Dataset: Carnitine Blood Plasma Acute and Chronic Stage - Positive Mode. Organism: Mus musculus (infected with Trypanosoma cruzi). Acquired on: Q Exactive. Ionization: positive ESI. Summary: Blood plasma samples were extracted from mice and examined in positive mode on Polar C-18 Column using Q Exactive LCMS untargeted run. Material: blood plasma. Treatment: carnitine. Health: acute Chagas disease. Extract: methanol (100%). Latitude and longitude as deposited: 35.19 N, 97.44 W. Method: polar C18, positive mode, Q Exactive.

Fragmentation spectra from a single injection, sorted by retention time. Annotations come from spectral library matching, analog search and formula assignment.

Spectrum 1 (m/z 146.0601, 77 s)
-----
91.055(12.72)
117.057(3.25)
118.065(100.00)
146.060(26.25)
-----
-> Ion formula C9H8NO+; adduct and structure open. May be an in-source fragment.
Annotated peaks: 146.060: C9H8NO+ (precursor); 118.065: C8H8N+ loss of CO; 91.055: C7H7+ loss of C2HNO

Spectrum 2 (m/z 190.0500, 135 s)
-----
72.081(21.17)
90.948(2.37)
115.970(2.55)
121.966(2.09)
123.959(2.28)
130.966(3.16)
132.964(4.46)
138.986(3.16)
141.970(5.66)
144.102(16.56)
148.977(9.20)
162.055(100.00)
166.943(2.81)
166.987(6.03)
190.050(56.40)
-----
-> C10H8NO3+; most likely C10H7NO3 as [M+H]+. No structure assigned.
Possible structures for C10H7NO3 [M+H]+ (probability): 30% Kynurenic acid, O=C(O)c1cc(=O)c2ccccc2[nH]1; 5% 8-hydroxy-2-quinolinecarboxylic acid, O=C(O)c1ccc2cccc(O)c2n1; 65% none of these
Annotated peaks: 190.050: C10H8NO3+ (precursor); 162.055: C9H8NO2+ loss of CO

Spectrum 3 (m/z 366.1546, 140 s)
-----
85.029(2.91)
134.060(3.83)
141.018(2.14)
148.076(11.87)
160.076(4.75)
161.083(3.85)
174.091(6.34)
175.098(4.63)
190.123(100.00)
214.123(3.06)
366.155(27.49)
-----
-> C18H24NO7+; most likely C18H23NO7 as [M+H]+. No structure assigned.
Annotated peaks: 366.155: C18H24NO7+ (precursor); 190.123: C12H16NO+ loss of C6H8O6; 175.098: C8H15O4+ loss of C10H9NO3; 174.091: C11H12NO+ loss of C7H12O6; 160.076: C10H10NO+; 148.076: C9H10NO+

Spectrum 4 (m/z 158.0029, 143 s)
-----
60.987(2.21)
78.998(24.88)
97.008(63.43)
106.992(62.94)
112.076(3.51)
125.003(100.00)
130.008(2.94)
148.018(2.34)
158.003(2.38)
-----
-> Unknown.

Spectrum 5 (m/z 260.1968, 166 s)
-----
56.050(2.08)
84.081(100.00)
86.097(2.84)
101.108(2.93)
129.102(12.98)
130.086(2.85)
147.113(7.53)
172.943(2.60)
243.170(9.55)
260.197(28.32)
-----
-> [M+H]+ of H-Lys-Leu-OH (C12H25N3O3); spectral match. CC(C)CC(NC(=O)C(N)CCCCN)C(=O)O No standard was run, so an isomer is possible.
Annotated peaks: 260.197: C12H26N3O3+ (precursor); 243.170: C12H23N2O3+ loss of NH3; 147.113: C6H15N2O2+ loss of C6H11NO; 130.086: C6H12NO2+ loss of C6H14N2O; 129.102: C6H13N2O+ loss of C6H13NO2; 101.108: C5H13N2+ loss of C7H13NO3; 86.097: C5H12N+ loss of C7H14N2O3; 84.081: C5H10N+ loss of C7H16N2O3; 56.050: C3H6N+

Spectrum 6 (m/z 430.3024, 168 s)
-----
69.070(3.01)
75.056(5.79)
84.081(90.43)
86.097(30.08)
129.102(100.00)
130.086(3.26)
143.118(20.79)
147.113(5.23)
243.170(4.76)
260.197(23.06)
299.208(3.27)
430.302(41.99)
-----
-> C20H40N5O5+; most likely C20H39N5O5 as [M+H]+. No structure assigned.
Annotated peaks: 430.302: C20H40N5O5+ (precursor); 260.197: C12H26N3O3+ loss of C8H14N2O2; 147.113: C6H15N2O2+; 143.118: C7H15N2O+; 129.102: C6H13N2O+; 86.097: C5H12N+; 84.081: C5H10N+; 75.056: C2H7N2O+

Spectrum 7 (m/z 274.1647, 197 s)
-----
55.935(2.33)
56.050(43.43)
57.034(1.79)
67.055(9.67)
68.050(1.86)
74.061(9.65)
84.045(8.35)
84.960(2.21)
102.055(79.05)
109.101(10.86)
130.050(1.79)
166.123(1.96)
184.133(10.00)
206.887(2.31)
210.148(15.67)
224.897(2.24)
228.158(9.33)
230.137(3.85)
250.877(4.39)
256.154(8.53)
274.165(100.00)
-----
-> C13H24NO5+; most likely C13H23NO5 as [M+H]+. No structure assigned. Likely class: Carboxylic acids and derivatives.
Annotated peaks: 274.165: C13H24NO5+ (precursor); 210.148: C12H20NO2+ loss of CH2O2 + H2O; 184.133: C10H18NO2+ loss of C3H6O3; 109.101: C8H13+ loss of C5H11NO5; 102.055: C4H8NO2+ loss of C9H16O3; 84.045: C4H6NO+ loss of C9H18O4; 74.061: C3H8NO+; 67.055: C5H7+; 56.050: C3H6N+

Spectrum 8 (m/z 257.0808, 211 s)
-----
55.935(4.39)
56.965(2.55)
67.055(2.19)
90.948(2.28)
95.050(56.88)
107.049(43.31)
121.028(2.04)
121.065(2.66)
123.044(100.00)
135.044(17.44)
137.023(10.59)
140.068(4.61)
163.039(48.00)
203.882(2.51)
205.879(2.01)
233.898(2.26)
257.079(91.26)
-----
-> [M+H]+ of C15H12O4. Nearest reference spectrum Dihydrodaidzein, O=C1c2ccc(O)cc2OCC1c1ccc(O)cc1; the fit is partial, so an isomer is as likely.
Annotated peaks: 257.079: C15H13O4+ (precursor); 163.039: C9H7O3+ loss of C6H6O; 137.023: C7H5O3+ loss of C8H8O; 135.044: C8H7O2+ loss of C7H6O2; 123.044: C7H7O2+ loss of C8H6O2; 121.065: C8H9O+ loss of C7H4O3; 121.028: C7H5O2+ loss of C8H8O2; 107.049: C7H7O+ loss of C8H6O3; 95.050: C6H7O+ loss of C9H6O3

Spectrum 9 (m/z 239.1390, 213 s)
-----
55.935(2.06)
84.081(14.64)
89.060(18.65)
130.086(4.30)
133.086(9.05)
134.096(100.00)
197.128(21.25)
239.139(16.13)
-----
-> Tentative composition C12H19N2O3+.
Possible structures for C12H18N2O3 [M+H]+ (probability): 17% CC(=O)NC(CCCCn1cccc1)C(=O)O (in silico); 83% none of these
Annotated peaks: 239.139: C12H19N2O3+ (precursor); 197.128: C10H17N2O2+ loss of C2H2O; 134.096: C9H12N+ loss of C3H7NO3; 130.086: C6H12NO2+ loss of C6H7NO; 84.081: C5H10N+ loss of C7H9NO3

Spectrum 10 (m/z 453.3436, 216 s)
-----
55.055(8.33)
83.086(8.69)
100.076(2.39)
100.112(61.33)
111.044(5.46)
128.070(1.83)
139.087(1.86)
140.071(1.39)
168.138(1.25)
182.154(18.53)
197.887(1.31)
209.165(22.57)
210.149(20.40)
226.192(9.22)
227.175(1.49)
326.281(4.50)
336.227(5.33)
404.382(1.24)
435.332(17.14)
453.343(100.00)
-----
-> Ion formula C24H45N4O4+; adduct and structure open.
Annotated peaks: 453.343: C24H45N4O4+ (precursor); 326.281: C18H36N3O2+ loss of C6H9NO2; 226.192: C12H24N3O+; 210.149: C12H20NO2+; 209.165: C12H21N2O+; 182.154: C11H20NO+; 111.044: C6H7O2+; 100.112: C6H14N+; 83.086: C6H11+; 55.055: C4H7+

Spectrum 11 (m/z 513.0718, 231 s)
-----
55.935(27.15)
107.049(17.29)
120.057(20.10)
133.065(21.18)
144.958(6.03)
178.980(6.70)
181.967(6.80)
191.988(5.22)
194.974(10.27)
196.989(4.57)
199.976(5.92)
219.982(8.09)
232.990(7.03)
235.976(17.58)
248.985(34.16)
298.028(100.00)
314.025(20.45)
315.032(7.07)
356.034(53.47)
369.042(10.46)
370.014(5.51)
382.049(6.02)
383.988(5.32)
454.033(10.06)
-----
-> Not annotated.

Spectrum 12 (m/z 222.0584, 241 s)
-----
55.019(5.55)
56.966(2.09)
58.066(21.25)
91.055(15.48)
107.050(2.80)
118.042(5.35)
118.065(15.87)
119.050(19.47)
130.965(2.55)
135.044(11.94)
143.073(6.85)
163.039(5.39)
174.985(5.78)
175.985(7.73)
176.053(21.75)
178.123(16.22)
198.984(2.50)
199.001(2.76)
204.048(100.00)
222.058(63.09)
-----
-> C11H12NO2S+; most likely C11H11NO2S as [M+H]+. No structure assigned.
Possible structures for C11H11NO2S [M+H]+ (probability): 20% 4-(1,3-benzothiazol-2-yl)butanoic acid, O=C(O)CCCc1nc2ccccc2s1; 80% none of these
Annotated peaks: 222.058: C11H12NO2S+ (precursor); 204.048: C11H10NOS+ loss of H2O; 176.053: C10H10NS+ loss of CH2O2; 135.044: C8H7O2+ loss of C3H5NS; 119.050: C8H7O+ loss of C3H5NOS; 118.065: C8H8N+ loss of C3H4O2S; 91.055: C7H7+ loss of C4H5NO2S; 58.066: C3H8N+ loss of C8H4O2S; 55.019: C3H3O+ loss of C8H9NOS

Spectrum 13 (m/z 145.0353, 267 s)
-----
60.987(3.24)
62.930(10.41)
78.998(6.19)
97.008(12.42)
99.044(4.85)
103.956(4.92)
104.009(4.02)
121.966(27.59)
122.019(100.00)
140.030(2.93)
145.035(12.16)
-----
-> Unassigned.

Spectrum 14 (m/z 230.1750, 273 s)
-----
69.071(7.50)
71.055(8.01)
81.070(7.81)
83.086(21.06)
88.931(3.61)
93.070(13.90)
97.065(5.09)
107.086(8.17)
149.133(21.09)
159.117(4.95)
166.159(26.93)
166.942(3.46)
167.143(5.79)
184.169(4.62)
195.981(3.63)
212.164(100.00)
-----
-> C12H24NO3+; most likely C12H23NO3 as [M+H]+. No structure assigned. Likely class: Fatty Acyls.
Possible structures for C12H23NO3 [M+H]+ (probability): 21% 12-amino-12-oxododecanoic acid, NC(=O)CCCCCCCCCCC(=O)O (in silico); 79% none of these
Annotated peaks: 212.164: C12H22NO2+ loss of H2O; 184.169: C11H22NO+ loss of CH2O2; 167.143: C11H19O+ loss of CH5NO2; 166.159: C11H20N+ loss of CH2O2 + H2O; 159.117: C12H15+ loss of H9NO3; 149.133: C11H17+ loss of CH7NO3; 107.086: C8H11+ loss of C4H13NO3; 97.065: C6H9O+ loss of C6H15NO2; 93.070: C7H9+ loss of C5H15NO3; 83.086: C6H11+ loss of C6H13NO3; 81.070: C6H9+ loss of C6H15NO3; 69.071: C5H9+ loss of C7H15NO3

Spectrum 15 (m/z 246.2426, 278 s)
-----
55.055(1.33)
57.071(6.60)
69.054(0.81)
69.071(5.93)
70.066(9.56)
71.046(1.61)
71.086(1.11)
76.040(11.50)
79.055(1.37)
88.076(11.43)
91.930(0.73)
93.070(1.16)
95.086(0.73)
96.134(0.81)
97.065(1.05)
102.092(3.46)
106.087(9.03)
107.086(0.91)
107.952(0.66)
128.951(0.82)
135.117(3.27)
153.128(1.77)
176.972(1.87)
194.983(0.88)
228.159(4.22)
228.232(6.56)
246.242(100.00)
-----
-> Ion formula C14H32NO2+; adduct and structure open. Likely class: Fatty Acyls.
Annotated peaks: 246.242: C14H32NO2+ (precursor); 228.232: C14H30NO+ loss of H2O; 135.117: C10H15+ loss of C4H17NO2; 107.086: C8H11+ loss of C6H21NO2; 97.065: C6H9O+ loss of C8H23NO; 95.086: C7H11+ loss of C7H21NO2; 93.070: C7H9+ loss of C7H23NO2; 79.055: C6H7+ loss of C8H25NO2; 71.086: C5H11+ loss of C9H21NO2; 69.071: C5H9+ loss of C9H23NO2; 57.071: C4H9+ loss of C10H23NO2; 55.055: C4H7+ loss of C10H25NO2

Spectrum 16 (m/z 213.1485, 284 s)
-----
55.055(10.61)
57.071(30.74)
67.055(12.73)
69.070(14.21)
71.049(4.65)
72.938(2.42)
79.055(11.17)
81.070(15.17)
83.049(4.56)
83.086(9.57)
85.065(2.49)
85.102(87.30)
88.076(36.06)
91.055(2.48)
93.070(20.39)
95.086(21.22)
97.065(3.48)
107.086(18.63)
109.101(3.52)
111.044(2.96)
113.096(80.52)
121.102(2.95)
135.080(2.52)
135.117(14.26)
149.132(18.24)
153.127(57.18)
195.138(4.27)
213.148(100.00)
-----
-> Ion formula C12H21O3+; adduct and structure open.
Annotated peaks: 213.148: C12H21O3+ (precursor); 195.138: C12H19O2+ loss of H2O; 153.127: C10H17O+ loss of C2H4O2; 149.132: C11H17+ loss of CH2O2 + H2O; 135.117: C10H15+ loss of C2H6O3; 113.096: C7H13O+ loss of C5H8O2; 109.101: C8H13+ loss of C4H8O3; 107.086: C8H11+ loss of C4H10O3; 95.086: C7H11+ loss of C5H10O3; 93.070: C7H9+ loss of C5H12O3; 85.102: C6H13+ loss of C6H8O3; 83.086: C6H11+ loss of C6H10O3; 83.049: C5H7O+ loss of C7H14O2; 81.070: C6H9+ loss of C6H12O3; 79.055: C6H7+ loss of C6H14O3; 71.049: C4H7O+ loss of C8H14O2; 69.070: C5H9+ loss of C7H12O3; 67.055: C5H7+ loss of C7H14O3; 57.071: C4H9+ loss of C8H12O3; 55.055: C4H7+ loss of C8H14O3

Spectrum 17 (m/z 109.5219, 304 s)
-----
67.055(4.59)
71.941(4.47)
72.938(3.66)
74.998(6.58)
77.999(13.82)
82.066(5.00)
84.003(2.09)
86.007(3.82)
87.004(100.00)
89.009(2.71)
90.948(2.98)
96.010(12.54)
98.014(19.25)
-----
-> No confident match or formula.

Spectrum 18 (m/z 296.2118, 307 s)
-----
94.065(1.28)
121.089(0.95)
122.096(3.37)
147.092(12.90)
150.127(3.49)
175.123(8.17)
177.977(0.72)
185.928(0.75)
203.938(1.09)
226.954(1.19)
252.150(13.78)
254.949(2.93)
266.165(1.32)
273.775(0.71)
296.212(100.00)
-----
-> C19H26N3+; most likely C19H25N3 as [M+H]+. No structure assigned.
Possible structures for C19H25N3 [M+H]+ (probability): 17% CCNc1ccc(C(=N)c2ccc(N(CC)CC)cc2)cc1 (in silico); 11% CCN(CC)c1ccc(C(=N)c2ccc(N(C)C)cc2)cc1; 72% none of these
Annotated peaks: 296.212: C19H26N3+ (precursor); 266.165: C17H20N3+ loss of C2H6; 252.150: C16H18N3+ loss of C3H8; 175.123: C11H15N2+ loss of C8H11N; 150.127: C10H16N+ loss of C9H10N2; 147.092: C9H11N2+ loss of C10H15N; 122.096: C8H12N+ loss of C11H14N2; 94.065: C6H8N+

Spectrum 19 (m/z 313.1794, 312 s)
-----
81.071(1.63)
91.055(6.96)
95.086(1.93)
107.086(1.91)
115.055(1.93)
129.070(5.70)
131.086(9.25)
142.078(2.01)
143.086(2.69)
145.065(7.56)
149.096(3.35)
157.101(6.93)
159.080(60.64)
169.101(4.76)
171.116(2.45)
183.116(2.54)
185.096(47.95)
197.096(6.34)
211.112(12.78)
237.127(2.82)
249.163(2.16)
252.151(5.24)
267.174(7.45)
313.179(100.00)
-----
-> Ion formula C20H25O3+; adduct and structure open. Likely class: Prenol lipids.
Annotated peaks: 313.179: C20H25O3+ (precursor); 267.174: C19H23O+ loss of CH2O2; 211.112: C15H15O+ loss of C5H10O2; 197.096: C14H13O+ loss of C6H12O2; 185.096: C13H13O+ loss of C7H12O2; 183.116: C14H15+ loss of C6H10O3; 169.101: C13H13+ loss of C7H12O3; 159.080: C11H11O+ loss of C9H14O2; 157.101: C12H13+ loss of C8H12O3; 149.096: C10H13O+ loss of C10H12O2; 145.065: C10H9O+ loss of C10H16O2; 143.086: C11H11+ loss of C9H14O3; 131.086: C10H11+ loss of C10H14O3; 129.070: C10H9+ loss of C10H16O3; 91.055: C7H7+

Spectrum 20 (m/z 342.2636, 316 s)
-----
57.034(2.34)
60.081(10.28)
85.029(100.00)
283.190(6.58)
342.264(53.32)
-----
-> Level 3: CAR 12:1 | C19H35NO4 | [M+H]+. The chain is known only by its carbons and double bonds.
Annotated peaks: 342.264: C19H36NO4+ (precursor); 283.190: C16H27O4+ loss of C3H9N; 85.029: C4H5O2+; 60.081: C3H10N+

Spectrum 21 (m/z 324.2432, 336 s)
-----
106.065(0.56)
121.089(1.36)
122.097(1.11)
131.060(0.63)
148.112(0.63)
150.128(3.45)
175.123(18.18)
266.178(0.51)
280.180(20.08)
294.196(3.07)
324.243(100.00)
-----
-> Ion formula C21H30N3+; adduct and structure open. Likely class: Benzene and substituted derivatives.
Annotated peaks: 324.243: C21H30N3+ (precursor); 280.180: C18H22N3+ loss of C3H8; 175.123: C11H15N2+ loss of C10H15N; 150.128: C10H16N+ loss of C11H14N2; 122.097: C8H12N+

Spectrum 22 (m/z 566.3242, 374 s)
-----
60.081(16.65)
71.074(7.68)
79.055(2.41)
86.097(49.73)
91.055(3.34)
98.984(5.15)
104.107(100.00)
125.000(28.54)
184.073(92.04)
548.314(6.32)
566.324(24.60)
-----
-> Ion formula C28H50NNaO7P+; adduct and structure open.
Annotated peaks: 566.324: C28H50NNaO7P+ (precursor); 548.314: C28H48NNaO6P+ loss of H2O; 104.107: C5H14NO+; 86.097: C5H12N+; 60.081: C3H10N+
